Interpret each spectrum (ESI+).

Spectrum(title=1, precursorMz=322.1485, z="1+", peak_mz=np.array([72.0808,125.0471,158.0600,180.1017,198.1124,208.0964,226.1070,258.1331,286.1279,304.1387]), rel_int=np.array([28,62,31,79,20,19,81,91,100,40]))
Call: Main product ions: 286.1279 C13H20NO6+, 258.1331 C12H20NO5+, 226.1070 C11H16NO4+. C13H24NO8+; most likely C13H23NO8 as [M+H]+. No structure assigned. (p = 0.87). RT = 2.2 min

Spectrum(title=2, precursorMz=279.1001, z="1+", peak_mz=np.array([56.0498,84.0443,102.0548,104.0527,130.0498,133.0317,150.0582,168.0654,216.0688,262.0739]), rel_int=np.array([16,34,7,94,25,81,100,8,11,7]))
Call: Neutral losses: C5H7NO3 (pyroglutamic acid) to 150.0582. C10H18N2O5S, seen as [M+H]+. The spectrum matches gamma-Glutamylmethionine, CSCCC(NC(=O)CCC(N)C(=O)O)C(=O)O (MSI level 2). RT = 2.2 min

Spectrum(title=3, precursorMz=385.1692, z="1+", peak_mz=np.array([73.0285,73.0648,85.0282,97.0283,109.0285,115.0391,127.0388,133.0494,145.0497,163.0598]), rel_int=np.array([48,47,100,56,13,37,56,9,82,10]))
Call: Peaks explained: 145.0497 C6H9O4+, 127.0388 C6H7O3+, 97.0283 C5H5O2+, 85.0282 C4H5O2+. C15H29O11+; most likely C15H28O11 as [M+H]+. No structure assigned. (p = 0.97). RT = 2.2 min

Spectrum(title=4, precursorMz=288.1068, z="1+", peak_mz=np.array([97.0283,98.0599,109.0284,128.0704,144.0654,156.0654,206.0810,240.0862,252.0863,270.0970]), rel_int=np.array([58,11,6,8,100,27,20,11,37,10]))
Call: Assigned ions: 252.0863 C12H14NO5+, 240.0862 C11H14NO5+, 206.0810 C11H12NO3+, 156.0654 C7H10NO3+, 144.0654 C6H10NO3+, 97.0283 C5H5O2+. Composition C12H18NO7+; not identified further. (p = 0.99). RT = 2.2 min

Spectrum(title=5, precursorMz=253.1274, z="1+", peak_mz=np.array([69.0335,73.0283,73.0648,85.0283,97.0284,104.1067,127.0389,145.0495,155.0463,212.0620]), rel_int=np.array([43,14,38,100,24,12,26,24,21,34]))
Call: Fragments: 85.0283 C4H5O2+, 69.0335 C4H5O+. C10H21O7+; most likely C10H20O7 as [M+H]+. No structure assigned. (p = 0.93). RT = 2.2 min

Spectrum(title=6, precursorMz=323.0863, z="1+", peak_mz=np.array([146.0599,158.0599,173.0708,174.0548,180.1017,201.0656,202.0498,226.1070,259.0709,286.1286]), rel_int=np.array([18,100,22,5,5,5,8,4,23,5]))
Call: Composition C14H15N2O7+; not identified further. Another ion of the same compound would help confirm this. (p = 0.96). RT = 2.2 min

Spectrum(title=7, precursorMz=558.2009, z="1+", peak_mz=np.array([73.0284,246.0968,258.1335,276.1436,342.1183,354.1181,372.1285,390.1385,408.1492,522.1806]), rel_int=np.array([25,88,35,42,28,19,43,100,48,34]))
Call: Main product ions: 390.1385 C16H24NO10+, 246.0968 C10H16NO6+. Composition C21H36NO16+; not identified further. (p = 0.99). RT = 2.3 min

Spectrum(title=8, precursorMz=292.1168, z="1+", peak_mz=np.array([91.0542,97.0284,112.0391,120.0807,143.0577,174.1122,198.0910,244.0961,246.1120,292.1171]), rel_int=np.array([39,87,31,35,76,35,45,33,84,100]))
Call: Peaks explained: 246.1120 C14H16NO3+, 97.0284 C5H5O2+. Best ion formula, uncertain: C15H18NO5+. (p = 0.78). RT = 2.3 min

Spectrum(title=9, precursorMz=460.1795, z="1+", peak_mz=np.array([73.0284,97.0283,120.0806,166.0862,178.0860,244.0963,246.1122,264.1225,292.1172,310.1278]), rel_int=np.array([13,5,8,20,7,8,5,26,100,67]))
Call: Composition C20H30NO11+; not identified further. (p = 0.99). RT = 2.3 min

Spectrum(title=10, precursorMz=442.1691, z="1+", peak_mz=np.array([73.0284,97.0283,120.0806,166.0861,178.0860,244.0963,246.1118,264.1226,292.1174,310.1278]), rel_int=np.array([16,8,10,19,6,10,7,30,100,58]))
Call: Composition C20H28NO10+; not identified further. Another ion of the same compound would help confirm this. (p = 0.97). RT = 2.3 min

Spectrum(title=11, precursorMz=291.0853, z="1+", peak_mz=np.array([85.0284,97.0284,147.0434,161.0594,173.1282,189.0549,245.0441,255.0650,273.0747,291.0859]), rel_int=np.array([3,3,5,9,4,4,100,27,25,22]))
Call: Fragment formulas: 273.0747 C15H13O5+, 255.0650 C15H11O4+, 245.0441 C13H9O5+, 161.0594 C10H9O2+. C15H15O6+; most likely C15H14O6 as [M+H]+. No structure assigned. (p = 0.82). RT = 2.4 min

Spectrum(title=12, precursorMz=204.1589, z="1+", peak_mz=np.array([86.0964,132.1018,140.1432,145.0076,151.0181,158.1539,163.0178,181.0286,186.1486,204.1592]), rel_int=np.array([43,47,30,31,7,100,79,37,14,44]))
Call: Fragment formulas: 158.1539 C9H20NO+, 132.1018 C6H14NO2+. C10H22NO3+; most likely C10H21NO3 as [M+H]+. No structure assigned. (p = 0.94). RT = 2.4 min.
Ranked candidates for C10H21NO3 [M+H]+: 2-(3-hydroxybutan-2-ylamino)-4-methylpentanoic acid, CC(C)CC(NC(C)C(C)O)C(=O)O, p=0.36; CCC(C)C(NC(C)C(C)O)C(=O)O (in silico), p=0.05; something else, p=0.59

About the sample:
Organism: Varecia variegata
MS platform: Q Exactive
Material: feces
Extract: 50% methanol
Method: LC-MS/MS, Q Exactive, DDA
Data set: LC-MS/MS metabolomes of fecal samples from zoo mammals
